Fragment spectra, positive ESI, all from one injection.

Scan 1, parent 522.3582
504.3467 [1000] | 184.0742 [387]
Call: The ion is C26H53NO7P+. Likely class: Glycerophospholipids. (p = 0.92). RT 45.1 min. Energy setting: 35.

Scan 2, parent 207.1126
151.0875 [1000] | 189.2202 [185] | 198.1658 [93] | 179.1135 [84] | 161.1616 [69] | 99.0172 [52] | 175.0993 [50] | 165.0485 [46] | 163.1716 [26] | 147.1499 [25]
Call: The ion is C11H15N2O2+. Another ion of the same compound would help confirm this. (p = 0.91). RT 14.3 min. Energy setting: 35.

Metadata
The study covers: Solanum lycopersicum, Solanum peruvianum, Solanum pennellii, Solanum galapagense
Instrument: LTQ-FT (Thermo Fisher Scientific)
Run details: cultivar: LA1589; tissue: fruit; organism: Solanum pimpinellifolium
Data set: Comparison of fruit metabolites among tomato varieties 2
